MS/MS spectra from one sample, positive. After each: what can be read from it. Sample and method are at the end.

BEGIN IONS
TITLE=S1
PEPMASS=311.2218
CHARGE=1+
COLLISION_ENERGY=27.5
55.0551 325 C4H7+
57.0344 116 C3H5O+
57.0708 244 C4H9+
67.0551 478 C5H7+
69.0707 336 C5H9+
79.0550 272 C6H7+
81.0706 481 C6H9+
83.0863 284 C6H11+
91.0549 264 C7H7+
93.0705 305 C7H9+
95.0496 133 C6H7O+
95.0861 384 C7H11+
97.1017 134 C7H13+
105.0704 257 C8H9+
107.0859 291 C8H11+
109.1016 346 C8H13+
111.0443 195 C6H7O2+
119.0861 152 C9H11+ (loss of C9H20O4)
121.1015 182 C9H13+ (loss of C9H18O4)
131.0858 119 C10H11+ (loss of C8H20O4)
133.1013 245 C10H13+ (loss of C8H18O4)
135.1168 160 C10H15+ (loss of C8H16O4)
149.0963 129 C10H13O+ (loss of C8H18O3)
209.1174 514 C12H17O3+ (loss of C6H14O)
237.1124 357
269.1065 120
275.2010 901 C18H27O2+ (loss of 2 H2O)
293.2112 999 C18H29O3+ (loss of H2O)
END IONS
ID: Composition C18H31O4+; not identified further. Confidence 1.00.

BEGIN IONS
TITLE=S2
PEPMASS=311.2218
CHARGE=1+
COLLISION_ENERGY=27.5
55.0551 47 C4H7+
57.0708 289 C4H9+
67.0551 69 C5H7+
69.0343 67 C4H5O+
79.0550 48 C6H7+
81.0706 95 C6H9+
83.0498 69 C5H7O+
91.0549 49 C7H7+
93.0705 55 C7H9+
95.0862 54 C7H11+
105.0704 48 C8H9+
107.0861 50 C8H11+
109.1015 45 C8H13+
111.0444 199 C6H7O2+
121.1014 47 C9H13+ (loss of C9H18O4)
125.0601 64 C7H9O2+ (loss of C11H22O2)
153.0547 184 C8H9O3+ (loss of C10H22O)
163.1121 58 C11H15O+ (loss of C7H16O3)
181.1226 83 C11H17O2+ (loss of C7H14O2)
191.1068 129
193.0497 83
209.1174 999 C12H17O3+ (loss of C6H14O)
235.1697 56 C15H23O2+ (loss of C3H8O2)
237.1123 844
255.1229 237
275.2011 82 C18H27O2+ (loss of 2 H2O)
293.1743 91
293.2107 59 C18H29O3+ (loss of H2O)
END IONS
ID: Composition C18H31O4+; not identified further. Confidence 0.99.

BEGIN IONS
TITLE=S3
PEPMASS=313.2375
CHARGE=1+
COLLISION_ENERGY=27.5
55.0187 51 C3H3O+
55.0552 163 C4H7+
57.0342 59 C3H5O+
57.0707 57 C4H9+
67.0551 343 C5H7+
69.0707 215 C5H9+
79.0549 187 C6H7+
81.0706 294 C6H9+
83.0861 69 C6H11+
91.0549 140 C7H7+
93.0705 256 C7H9+
95.0861 999 C7H11+
97.0657 87 C6H9O+
97.1018 52 C7H13+
105.0705 143 C8H9+
107.0860 147 C8H11+
109.1015 141 C8H13+
113.0965 385 C7H13O+
119.0864 84 C9H11+ (loss of C9H22O4)
121.1016 138 C9H13+ (loss of C9H20O4)
133.1012 78 C10H13+ (loss of C8H20O4)
135.1170 100 C10H15+ (loss of C8H18O4)
147.1168 75 C11H15+ (loss of C7H18O4)
149.1324 56 C11H17+ (loss of C7H16O4)
239.1174 80
259.2058 63 C18H27O+ (loss of 3 H2O)
277.2162 252 C18H29O2+ (loss of 2 H2O)
295.2261 64
END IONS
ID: Composition C18H33O4+; not identified further. Confidence 1.00.

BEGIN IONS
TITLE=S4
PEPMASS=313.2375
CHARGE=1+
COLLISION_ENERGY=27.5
55.0550 125 C4H7+
57.0707 127 C4H9+
67.0551 208 C5H7+
69.0706 134 C5H9+
71.0500 52 C4H7O+
79.0549 144 C6H7+
81.0341 89 C5H5O+
81.0707 242 C6H9+
83.0862 75 C6H11+
85.0291 60 C4H5O2+
85.1017 113 C6H13+
91.0548 119 C7H7+
93.0705 153 C7H9+
95.0495 110 C6H7O+
95.0863 161 C7H11+
97.1016 66 C7H13+
105.0701 97 C8H9+
107.0864 141 C8H11+
109.1016 151 C8H13+
119.0858 90 C9H11+ (loss of C9H22O4)
121.1009 65 C9H13+ (loss of C9H20O4)
133.1013 99 C10H13+ (loss of C8H20O4)
135.1169 60 C10H15+ (loss of C8H18O4)
145.1013 59 C11H13+ (loss of C7H20O4)
151.1118 73 C10H15O+ (loss of C8H18O3)
165.1277 97 C11H17O+ (loss of C7H16O3)
277.2168 313 C18H29O2+ (loss of 2 H2O)
295.2273 999 C18H31O3+ (loss of H2O)
END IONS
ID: Composition C18H33O4+; not identified further. Confidence 1.00.

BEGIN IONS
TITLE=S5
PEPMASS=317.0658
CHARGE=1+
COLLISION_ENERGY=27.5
92.0263 27 C6H4O+•
93.0341 24 C6H5O+
107.0496 62 C7H7O+
121.0288 14 C7H5O2+ (loss of C9H8O5)
126.0315 10
127.0389 8
137.0229 7
139.0392 12 C7H7O3+ (loss of C9H6O4)
151.0392 11 C8H7O3+ (loss of C8H6O4)
153.0183 201 C7H5O4+ (loss of C9H8O3)
165.0186 9 C8H5O4+ (loss of C8H8O3)
200.0453 7
201.0551 13 C12H9O3+ (loss of C4H4O4)
203.0338 14 C11H7O4+ (loss of C5H6O3)
217.0500 23 C12H9O4+ (loss of C4H4O3)
218.0578 12
228.0418 36 C13H8O4+•
229.0496 65 C13H9O4+ (loss of C3H4O3)
231.0285 8
245.0448 32 C13H9O5+ (loss of C3H4O2)
246.0524 32 C13H10O5+•
257.0446 40 C14H9O5+ (loss of C2H4O2)
273.0396 33 C14H9O6+ (loss of C2H4O)
274.0474 80 C14H10O6+•
284.0320 7
285.0395 74 C15H9O6+ (loss of CH4O)
302.0422 218 C15H10O7+•
317.0656 999 C16H13O7+ (precursor)
END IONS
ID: Composition C16H13O7+; not identified further. Likely class: Flavonoids. Confidence 1.00.

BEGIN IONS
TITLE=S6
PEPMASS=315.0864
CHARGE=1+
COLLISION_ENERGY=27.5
69.0707 18 C5H9+
81.0706 32 C6H9+
95.0863 22
120.0211 23 C7H4O2+•
123.0442 14 C7H7O2+ (loss of C10H8O4)
137.0598 13 C8H9O2+ (loss of C9H6O4)
166.0263 19
167.0339 18 C8H7O4+ (loss of C9H8O2)
184.0521 13
212.0478 16
240.0416 27 C14H8O4+•
251.0821 23
254.0581 21
255.0647 25 C15H11O4+ (loss of C2H4O2)
257.0450 27 C14H9O5+ (loss of C3H6O)
268.0371 16
269.0929 20
271.0608 57 C15H11O5+ (loss of C2H4O)
279.0764 22
282.0531 24 C16H10O5+•
283.0607 35 C16H11O5+ (loss of CH4O)
283.0964 20
285.0395 24 C15H9O6+ (loss of C2H6)
286.0474 15
297.0876 45
299.0552 189 C16H11O6+ (loss of CH4)
300.0631 221 C16H12O6+•
315.0864 999 C17H15O6+ (precursor)
END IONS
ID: Ion C17H15O6+, likely [M+H]+ of C17H14O6; structure open. Confidence 0.99.

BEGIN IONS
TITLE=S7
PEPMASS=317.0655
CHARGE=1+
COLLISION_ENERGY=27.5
65.0393 6
92.0263 26 C6H4O+•
93.0341 24 C6H5O+
121.0287 18 C7H5O2+ (loss of C9H8O5)
126.0313 8
139.0393 14 C7H7O3+ (loss of C9H6O4)
151.0392 11 C8H7O3+ (loss of C8H6O4)
153.0183 148 C7H5O4+ (loss of C9H8O3)
165.0182 11 C8H5O4+ (loss of C8H8O3)
200.0466 8
201.0547 14 C12H9O3+ (loss of C4H4O4)
203.0336 12 C11H7O4+ (loss of C5H6O3)
217.0498 24 C12H9O4+ (loss of C4H4O3)
218.0573 11
219.0293 6
228.0419 33 C13H8O4+•
229.0497 65 C13H9O4+ (loss of C3H4O3)
231.0285 9 C12H7O5+ (loss of C4H6O2)
245.0446 28 C13H9O5+ (loss of C3H4O2)
246.0525 29 C13H10O5+•
257.0445 39 C14H9O5+ (loss of C2H4O2)
260.0324 7
273.0395 30 C14H9O6+ (loss of C2H4O)
274.0474 58 C14H10O6+•
284.0320 9
285.0395 68 C15H9O6+ (loss of CH4O)
302.0421 199 C15H10O7+•
317.0655 999 C16H13O7+ (precursor)
END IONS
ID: Composition C16H13O7+; not identified further. Likely class: Flavonoids. Confidence 1.00.

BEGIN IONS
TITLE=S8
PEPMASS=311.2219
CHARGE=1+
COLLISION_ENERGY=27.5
55.0551 183 C4H7+
67.0551 378 C5H7+
69.0707 204 C5H9+
79.0551 294 C6H7+
81.0706 519 C6H9+
83.0864 118 C6H11+
91.0549 229 C7H7+
93.0704 266 C7H9+
95.0861 349 C7H11+
105.0703 317 C8H9+
107.0861 225 C8H11+
109.1016 217 C8H13+
117.0705 66 C9H9+ (loss of C9H22O4)
119.0858 244 C9H11+ (loss of C9H20O4)
121.1015 135 C9H13+ (loss of C9H18O4)
125.0963 78 C8H13O+ (loss of C10H18O3)
131.0855 143 C10H11+ (loss of C8H20O4)
133.1014 210 C10H13+ (loss of C8H18O4)
135.1169 69 C10H15+ (loss of C8H16O4)
137.0963 66 C9H13O+ (loss of C9H18O3)
145.1021 142 C11H13+ (loss of C7H18O4)
147.1169 105 C11H15+ (loss of C7H16O4)
149.0965 123 C10H13O+ (loss of C8H18O3)
149.1325 79 C11H17+ (loss of C7H14O4)
159.1169 116 C12H15+ (loss of C6H16O4)
257.1905 128 C18H25O+ (loss of 3 H2O)
275.2008 999 C18H27O2+ (loss of 2 H2O)
293.2114 181 C18H29O3+ (loss of H2O)
END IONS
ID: Composition C18H31O4+; not identified further. Likely class: Fatty Acyls. Confidence 1.00.

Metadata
Source given for the study: Robinia pseudoacacia
MS platform: Q Exactive
Title: Reference metabolome of Robinia pseudoacacia, several tissues, redundant spectra removed
